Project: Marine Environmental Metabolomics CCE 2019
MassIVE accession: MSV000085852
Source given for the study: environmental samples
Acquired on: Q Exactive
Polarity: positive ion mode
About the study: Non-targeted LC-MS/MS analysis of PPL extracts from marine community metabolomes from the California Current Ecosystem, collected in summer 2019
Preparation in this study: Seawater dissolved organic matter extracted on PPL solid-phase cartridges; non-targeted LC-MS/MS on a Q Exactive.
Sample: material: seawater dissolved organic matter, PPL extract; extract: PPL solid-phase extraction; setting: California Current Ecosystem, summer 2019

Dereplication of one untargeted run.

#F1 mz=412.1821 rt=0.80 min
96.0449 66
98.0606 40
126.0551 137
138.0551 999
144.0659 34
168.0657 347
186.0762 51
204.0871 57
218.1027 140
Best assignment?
Ion C16H30NO11+, likely [M+H]+ of C16H29NO11; structure open. Confidence 0.94.
Annotated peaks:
218.1027 C9H16NO5+
204.0871 C8H14NO5+
186.0762 C8H12NO4+
168.0657 C8H10NO3+
138.0551 C7H8NO2+
126.0551 C6H8NO2+
98.0606 C5H8NO+
96.0449 C5H6NO+
Chance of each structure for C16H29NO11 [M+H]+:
CCOC1OC(CO)C(O)C(OC2OC(CO)C(O)C(O)C2O)C1NC(C)=O (in silico) (19%)
not listed (81%)

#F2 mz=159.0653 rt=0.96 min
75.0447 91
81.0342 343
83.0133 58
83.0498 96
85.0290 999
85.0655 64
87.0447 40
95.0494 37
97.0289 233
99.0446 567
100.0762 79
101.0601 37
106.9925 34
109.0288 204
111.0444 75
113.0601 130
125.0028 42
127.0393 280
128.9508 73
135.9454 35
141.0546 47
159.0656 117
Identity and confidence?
Ion formula C7H11O4+; adduct and structure open. May be an in-source fragment. Confidence 1.00.
Annotated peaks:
159.0656 precursor
141.0546 C7H9O3+
127.0393 C6H7O3+
113.0601 C6H9O2+
111.0444 C6H7O2+
109.0288 C6H5O2+
99.0446 C5H7O2+
97.0289 C5H5O2+
85.0655 C5H9O+
85.0290 C4H5O2+
83.0498 C5H7O+
83.0133 C4H3O2+
81.0342 C5H5O+
75.0447 C3H7O2+

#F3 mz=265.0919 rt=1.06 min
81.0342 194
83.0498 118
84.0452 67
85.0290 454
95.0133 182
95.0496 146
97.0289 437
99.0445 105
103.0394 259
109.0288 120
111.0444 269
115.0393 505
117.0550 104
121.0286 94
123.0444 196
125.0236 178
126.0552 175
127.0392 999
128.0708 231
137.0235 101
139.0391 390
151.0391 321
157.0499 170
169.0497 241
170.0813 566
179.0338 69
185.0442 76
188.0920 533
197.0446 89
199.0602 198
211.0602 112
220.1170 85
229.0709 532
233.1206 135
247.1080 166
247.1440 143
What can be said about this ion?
Ion formula C10H17O8+; adduct and structure open. Confidence 1.00.
Annotated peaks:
229.0709 C10H13O6+
211.0602 C10H11O5+
199.0602 C9H11O5+
197.0446 C9H9O5+
185.0442 C8H9O5+
179.0338 C9H7O4+
169.0497 C8H9O4+
157.0499 C7H9O4+
151.0391 C8H7O3+
139.0391 C7H7O3+
137.0235 C7H5O3+
127.0392 C6H7O3+
125.0236 C6H5O3+
123.0444 C7H7O2+
121.0286 C7H5O2+
117.0550 C5H9O3+
115.0393 C5H7O3+
111.0444 C6H7O2+
109.0288 C6H5O2+
103.0394 C4H7O3+
99.0445 C5H7O2+
97.0289 C5H5O2+
95.0496 C6H7O+
95.0133 C5H3O2+
85.0290 C4H5O2+
83.0498 C5H7O+
81.0342 C5H5O+

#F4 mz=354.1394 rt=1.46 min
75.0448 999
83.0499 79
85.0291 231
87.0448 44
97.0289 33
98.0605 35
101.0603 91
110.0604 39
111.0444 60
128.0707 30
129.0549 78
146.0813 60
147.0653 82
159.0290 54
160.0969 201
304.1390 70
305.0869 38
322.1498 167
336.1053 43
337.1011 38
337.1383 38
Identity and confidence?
Ion formula C13H24NO10+; adduct and structure open. Confidence 0.91.
Annotated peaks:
160.0969 C7H14NO3+
159.0290 C6H7O5+
147.0653 C6H11O4+
129.0549 C6H9O3+
111.0444 C6H7O2+
101.0603 C5H9O2+
87.0448 C4H7O2+
85.0291 C4H5O2+
83.0499 C5H7O+
75.0448 C3H7O2+

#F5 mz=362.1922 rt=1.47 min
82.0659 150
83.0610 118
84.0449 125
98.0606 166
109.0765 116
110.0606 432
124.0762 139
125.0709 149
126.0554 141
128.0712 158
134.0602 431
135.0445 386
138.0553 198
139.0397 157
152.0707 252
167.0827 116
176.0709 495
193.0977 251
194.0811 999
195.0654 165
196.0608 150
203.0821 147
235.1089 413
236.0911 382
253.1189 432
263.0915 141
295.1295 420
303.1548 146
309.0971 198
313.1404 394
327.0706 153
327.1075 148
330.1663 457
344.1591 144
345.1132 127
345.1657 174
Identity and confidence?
Unassigned.

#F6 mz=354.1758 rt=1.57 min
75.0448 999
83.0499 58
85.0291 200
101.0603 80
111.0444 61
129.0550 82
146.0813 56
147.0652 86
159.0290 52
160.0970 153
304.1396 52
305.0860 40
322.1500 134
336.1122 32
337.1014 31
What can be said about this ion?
Ion C14H28NO9+, likely [M+H]+ of C14H27NO9; structure open. Confidence 0.98.
Annotated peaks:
322.1500 C13H24NO8+
304.1396 C13H22NO7+
160.0970 C7H14NO3+
159.0290 C6H7O5+
147.0652 C6H11O4+
146.0813 C6H12NO3+
129.0550 C6H9O3+
111.0444 C6H7O2+
101.0603 C5H9O2+
85.0291 C4H5O2+
83.0499 C5H7O+
75.0448 C3H7O2+

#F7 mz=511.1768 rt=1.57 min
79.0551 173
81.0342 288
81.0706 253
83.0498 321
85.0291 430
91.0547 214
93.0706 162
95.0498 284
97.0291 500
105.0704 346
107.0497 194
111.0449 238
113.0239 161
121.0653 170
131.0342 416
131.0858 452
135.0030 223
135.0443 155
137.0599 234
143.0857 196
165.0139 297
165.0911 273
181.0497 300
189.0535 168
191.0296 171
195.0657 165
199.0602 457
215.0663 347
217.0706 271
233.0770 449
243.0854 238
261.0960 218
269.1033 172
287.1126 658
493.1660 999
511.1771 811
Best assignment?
Level 4: C19H31N2O14+.
Annotated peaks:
511.1771 precursor
493.1660 C19H29N2O13+
287.1126 C13H19O7+
269.1033 C13H17O6+
233.0770 C8H13N2O6+
217.0706 C9H13O6+
215.0663 C8H11N2O5+
199.0602 C9H11O5+
195.0657 C10H11O4+
191.0296 C5H7N2O6+
181.0497 C9H9O4+
165.0911 C10H13O2+
165.0139 C3H5N2O6+
143.0857 C11H11+
137.0599 C8H9O2+
135.0443 C8H7O2+
135.0030 C2H3N2O5+
131.0858 C10H11+
131.0342 C5H7O4+
121.0653 C8H9O+
113.0239 C5H5O3+
111.0449 C6H7O2+
107.0497 C7H7O+
105.0704 C8H9+
97.0291 C5H5O2+
95.0498 C6H7O+
93.0706 C7H9+
91.0547 C7H7+
85.0291 C4H5O2+
83.0498 C5H7O+
81.0706 C6H9+
81.0342 C5H5O+
79.0551 C6H7+

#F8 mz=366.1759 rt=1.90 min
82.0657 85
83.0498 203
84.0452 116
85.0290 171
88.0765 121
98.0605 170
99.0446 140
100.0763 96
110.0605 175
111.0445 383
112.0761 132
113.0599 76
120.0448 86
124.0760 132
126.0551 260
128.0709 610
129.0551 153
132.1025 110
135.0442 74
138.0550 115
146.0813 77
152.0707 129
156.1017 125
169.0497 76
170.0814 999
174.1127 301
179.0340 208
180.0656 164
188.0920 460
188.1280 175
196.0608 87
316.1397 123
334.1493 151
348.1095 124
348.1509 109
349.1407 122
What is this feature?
Ion formula C15H28NO9+; adduct and structure open. Confidence 1.00.
Annotated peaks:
334.1493 C14H24NO8+
316.1397 C14H22NO7+
196.0608 C9H10NO4+
188.1280 C9H18NO3+
188.0920 C8H14NO4+
180.0656 C9H10NO3+
179.0340 C9H7O4+
174.1127 C8H16NO3+
170.0814 C8H12NO3+
169.0497 C8H9O4+
156.1017 C8H14NO2+
152.0707 C8H10NO2+
146.0813 C6H12NO3+
138.0550 C7H8NO2+
135.0442 C8H7O2+
132.1025 C6H14NO2+
129.0551 C6H9O3+
128.0709 C6H10NO2+
126.0551 C6H8NO2+
124.0760 C7H10NO+
120.0448 C7H6NO+
113.0599 C6H9O2+
112.0761 C6H10NO+
111.0445 C6H7O2+
110.0605 C6H8NO+
100.0763 C5H10NO+
99.0446 C5H7O2+
98.0605 C5H8NO+
88.0765 C4H10NO+
85.0290 C4H5O2+
84.0452 C4H6NO+
83.0498 C5H7O+
82.0657 C5H8N+

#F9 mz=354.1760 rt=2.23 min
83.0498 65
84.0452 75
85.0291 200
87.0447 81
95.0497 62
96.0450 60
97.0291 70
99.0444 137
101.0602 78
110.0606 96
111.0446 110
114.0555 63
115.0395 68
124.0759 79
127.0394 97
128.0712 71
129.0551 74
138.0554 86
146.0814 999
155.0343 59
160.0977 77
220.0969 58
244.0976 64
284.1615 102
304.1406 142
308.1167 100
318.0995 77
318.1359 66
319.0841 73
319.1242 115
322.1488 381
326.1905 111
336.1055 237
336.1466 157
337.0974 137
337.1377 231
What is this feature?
Ion C14H28NO9+, likely [M+H]+ of C14H27NO9; structure open. Confidence 0.92.
Annotated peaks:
304.1406 C13H22NO7+
220.0969 C12H14NO3+
160.0977 C7H14NO3+
155.0343 C7H7O4+
146.0814 C6H12NO3+
138.0554 C7H8NO2+
129.0551 C6H9O3+
128.0712 C6H10NO2+
127.0394 C6H7O3+
124.0759 C7H10NO+
115.0395 C5H7O3+
114.0555 C5H8NO2+
111.0446 C6H7O2+
110.0606 C6H8NO+
101.0602 C5H9O2+
99.0444 C5H7O2+
97.0291 C5H5O2+
96.0450 C5H6NO+
95.0497 C6H7O+
87.0447 C4H7O2+
85.0291 C4H5O2+
84.0452 C4H6NO+
83.0498 C5H7O+

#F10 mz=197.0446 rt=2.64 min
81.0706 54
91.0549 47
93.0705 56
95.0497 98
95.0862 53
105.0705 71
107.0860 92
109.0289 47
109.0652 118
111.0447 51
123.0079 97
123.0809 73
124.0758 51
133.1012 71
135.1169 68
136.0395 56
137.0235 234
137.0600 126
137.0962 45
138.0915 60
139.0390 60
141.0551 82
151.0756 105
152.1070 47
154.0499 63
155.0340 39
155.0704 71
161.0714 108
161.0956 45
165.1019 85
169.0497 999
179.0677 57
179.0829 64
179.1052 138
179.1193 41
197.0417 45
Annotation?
Ion formula C9H9O5+; adduct and structure open. Confidence 0.99.
Annotated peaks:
169.0497 C8H9O4+
141.0551 C7H9O3+
139.0390 C7H7O3+
137.0235 C7H5O3+
111.0447 C6H7O2+
109.0652 C7H9O+
109.0289 C6H5O2+
95.0497 C6H7O+
91.0549 C7H7+
81.0706 C6H9+

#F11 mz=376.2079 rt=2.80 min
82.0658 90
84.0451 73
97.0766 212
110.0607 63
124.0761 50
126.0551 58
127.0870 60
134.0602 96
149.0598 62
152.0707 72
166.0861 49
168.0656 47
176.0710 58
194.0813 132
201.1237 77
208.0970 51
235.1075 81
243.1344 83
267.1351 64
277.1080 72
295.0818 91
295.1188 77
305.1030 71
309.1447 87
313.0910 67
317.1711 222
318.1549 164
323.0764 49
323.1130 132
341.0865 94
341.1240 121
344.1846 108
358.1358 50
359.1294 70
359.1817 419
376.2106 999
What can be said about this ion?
Precursor ion composition C16H30N3O7+; no structure assigned.
Annotated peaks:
376.2106 precursor
359.1817 C16H27N2O7+
318.1549 C14H24NO7+
317.1711 C14H25N2O6+
309.1447 C15H21N2O5+
267.1351 C13H19N2O4+
243.1344 C11H19N2O4+
201.1237 C9H17N2O3+
194.0813 C10H12NO3+
176.0710 C10H10NO2+
168.0656 C8H10NO3+
166.0861 C9H12NO2+
152.0707 C8H10NO2+
149.0598 C9H9O2+
134.0602 C8H8NO+
127.0870 C6H11N2O+
126.0551 C6H8NO2+
124.0761 C7H10NO+
110.0607 C6H8NO+
97.0766 C5H9N2+
84.0451 C4H6NO+
82.0658 C5H8N+

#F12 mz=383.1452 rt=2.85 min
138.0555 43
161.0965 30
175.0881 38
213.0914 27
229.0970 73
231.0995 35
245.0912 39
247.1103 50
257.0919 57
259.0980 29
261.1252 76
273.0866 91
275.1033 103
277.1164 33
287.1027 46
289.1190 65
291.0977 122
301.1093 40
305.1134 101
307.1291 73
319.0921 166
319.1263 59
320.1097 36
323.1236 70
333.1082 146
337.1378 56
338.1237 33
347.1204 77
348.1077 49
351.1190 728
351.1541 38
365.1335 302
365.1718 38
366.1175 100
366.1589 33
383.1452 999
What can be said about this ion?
Ion C17H23N2O8+, likely [M+H]+ of C17H22N2O8; structure open. Confidence 0.93.
Annotated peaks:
383.1452 precursor
351.1190 C16H19N2O7+
348.1077 C17H18NO7+
338.1237 C16H20NO7+
333.1082 C16H17N2O6+
323.1236 C15H19N2O6+
319.0921 C15H15N2O6+
307.1291 C15H19N2O5+
305.1134 C15H17N2O5+
291.0977 C14H15N2O5+
289.1190 C15H17N2O4+
287.1027 C15H15N2O4+
275.1033 C14H15N2O4+
273.0866 C14H13N2O4+
257.0919 C14H13N2O3+
229.0970 C13H13N2O2+
161.0965 C11H13O+
138.0555 C7H8NO2+

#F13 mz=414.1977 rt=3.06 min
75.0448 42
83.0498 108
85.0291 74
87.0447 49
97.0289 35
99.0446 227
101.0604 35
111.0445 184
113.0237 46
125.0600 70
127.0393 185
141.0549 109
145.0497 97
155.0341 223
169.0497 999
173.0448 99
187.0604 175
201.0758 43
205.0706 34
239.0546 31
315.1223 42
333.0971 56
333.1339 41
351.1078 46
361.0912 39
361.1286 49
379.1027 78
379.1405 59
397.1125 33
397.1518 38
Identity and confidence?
Ion C16H32NO11+, likely [M+NH4]+ of C16H28O11; structure open. Confidence 0.95.
Annotated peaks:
201.0758 C9H13O5+
187.0604 C8H11O5+
173.0448 C7H9O5+
169.0497 C8H9O4+
155.0341 C7H7O4+
145.0497 C6H9O4+
141.0549 C7H9O3+
127.0393 C6H7O3+
125.0600 C7H9O2+
113.0237 C5H5O3+
111.0445 C6H7O2+
99.0446 C5H7O2+
87.0447 C4H7O2+
85.0291 C4H5O2+
83.0498 C5H7O+
75.0448 C3H7O2+

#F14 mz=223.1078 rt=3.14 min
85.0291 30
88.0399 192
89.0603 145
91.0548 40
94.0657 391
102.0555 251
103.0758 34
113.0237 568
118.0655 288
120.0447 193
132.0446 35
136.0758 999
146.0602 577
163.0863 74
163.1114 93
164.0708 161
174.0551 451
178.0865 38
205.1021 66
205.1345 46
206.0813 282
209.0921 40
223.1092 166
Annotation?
Ion C11H15N2O3+, likely [M+H]+ of C11H14N2O3; structure open. Confidence 0.97.
Annotated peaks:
223.1092 precursor
206.0813 C11H12NO3+
174.0551 C10H8NO2+
164.0708 C9H10NO2+
163.0863 C9H11N2O+
146.0602 C9H8NO+
136.0758 C8H10NO+
120.0447 C7H6NO+
118.0655 C8H8N+
113.0237 C5H5O3+
102.0555 C4H8NO2+
94.0657 C6H8N+
88.0399 C3H6NO2+
Chance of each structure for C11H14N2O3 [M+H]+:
methyl 2-amino-4-(2-aminophenyl)-4-oxobutanoate, COC(=O)C(N)CC(=O)c1ccccc1N (in silico) (22%)
not listed (78%)

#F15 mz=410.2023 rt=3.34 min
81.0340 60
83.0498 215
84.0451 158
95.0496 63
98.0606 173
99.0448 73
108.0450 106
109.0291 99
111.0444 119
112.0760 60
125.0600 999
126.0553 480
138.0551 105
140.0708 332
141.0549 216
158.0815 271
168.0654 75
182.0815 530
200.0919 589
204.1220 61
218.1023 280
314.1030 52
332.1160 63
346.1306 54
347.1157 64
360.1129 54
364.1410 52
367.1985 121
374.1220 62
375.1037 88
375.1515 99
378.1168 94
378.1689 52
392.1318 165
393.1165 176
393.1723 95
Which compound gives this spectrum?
Level 4: C17H32NO10+.
Annotated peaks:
218.1023 C9H16NO5+
200.0919 C9H14NO4+
182.0815 C9H12NO3+
168.0654 C8H10NO3+
158.0815 C7H12NO3+
141.0549 C7H9O3+
125.0600 C7H9O2+
111.0444 C6H7O2+
109.0291 C6H5O2+
99.0448 C5H7O2+
95.0496 C6H7O+
83.0498 C5H7O+
81.0340 C5H5O+

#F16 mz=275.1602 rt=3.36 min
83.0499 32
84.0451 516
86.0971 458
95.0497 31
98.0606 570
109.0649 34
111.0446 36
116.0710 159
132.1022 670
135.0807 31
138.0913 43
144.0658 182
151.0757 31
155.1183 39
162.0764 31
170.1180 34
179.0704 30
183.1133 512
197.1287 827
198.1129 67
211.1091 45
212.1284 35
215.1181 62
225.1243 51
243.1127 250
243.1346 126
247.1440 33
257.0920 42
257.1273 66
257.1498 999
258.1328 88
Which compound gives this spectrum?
Ion C12H23N2O5+, likely [M+H]+ of C12H22N2O5; structure open. Confidence 0.98.
Annotated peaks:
257.1498 C12H21N2O4+
243.1346 C11H19N2O4+
225.1243 C11H17N2O3+
198.1129 C10H16NO3+
197.1287 C10H17N2O2+
183.1133 C9H15N2O2+
144.0658 C6H10NO3+
138.0913 C8H12NO+
132.1022 C6H14NO2+
116.0710 C5H10NO2+
98.0606 C5H8NO+
86.0971 C5H12N+
84.0451 C4H6NO+

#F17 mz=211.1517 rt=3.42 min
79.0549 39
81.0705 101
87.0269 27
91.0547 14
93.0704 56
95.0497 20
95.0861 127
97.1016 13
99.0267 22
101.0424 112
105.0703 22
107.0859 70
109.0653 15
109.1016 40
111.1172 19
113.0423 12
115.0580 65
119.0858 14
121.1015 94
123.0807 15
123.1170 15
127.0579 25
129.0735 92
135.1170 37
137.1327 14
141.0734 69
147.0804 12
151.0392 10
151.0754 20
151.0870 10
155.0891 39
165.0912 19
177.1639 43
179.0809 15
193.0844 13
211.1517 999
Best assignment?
Ion formula C13H23S+; adduct and structure open. Confidence 0.99.
Annotated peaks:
211.1517 precursor
177.1639 C13H21+
155.0891 C9H15S+
141.0734 C8H13S+
137.1327 C10H17+
135.1170 C10H15+
129.0735 C7H13S+
127.0579 C7H11S+
123.1170 C9H15+
121.1015 C9H13+
119.0858 C9H11+
115.0580 C6H11S+
113.0423 C6H9S+
111.1172 C8H15+
109.1016 C8H13+
107.0859 C8H11+
105.0703 C8H9+
101.0424 C5H9S+
99.0267 C5H7S+
97.1016 C7H13+
95.0861 C7H11+
93.0704 C7H9+
91.0547 C7H7+
87.0269 C4H7S+
81.0705 C6H9+
79.0549 C6H7+

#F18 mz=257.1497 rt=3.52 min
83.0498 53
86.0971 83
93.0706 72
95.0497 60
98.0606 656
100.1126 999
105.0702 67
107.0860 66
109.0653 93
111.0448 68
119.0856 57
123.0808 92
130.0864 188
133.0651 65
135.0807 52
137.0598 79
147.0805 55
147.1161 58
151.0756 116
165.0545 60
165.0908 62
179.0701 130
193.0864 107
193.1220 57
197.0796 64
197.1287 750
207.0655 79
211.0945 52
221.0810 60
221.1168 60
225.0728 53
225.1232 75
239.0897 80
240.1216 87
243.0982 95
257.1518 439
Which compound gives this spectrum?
Best ion formula, uncertain: C12H21N2O4+. Confidence 0.77.
Annotated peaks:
257.1518 precursor
225.1232 C11H17N2O3+
197.1287 C10H17N2O2+
193.0864 C11H13O3+
179.0701 C10H11O3+
165.0908 C10H13O2+
165.0545 C9H9O3+
151.0756 C9H11O2+
147.0805 C10H11O+
137.0598 C8H9O2+
135.0807 C9H11O+
133.0651 C9H9O+
130.0864 C6H12NO2+
123.0808 C8H11O+
119.0856 C9H11+
111.0448 C6H7O2+
109.0653 C7H9O+
107.0860 C8H11+
105.0702 C8H9+
100.1126 C6H14N+
98.0606 C5H8NO+
95.0497 C6H7O+
93.0706 C7H9+
86.0971 C5H12N+
83.0498 C5H7O+
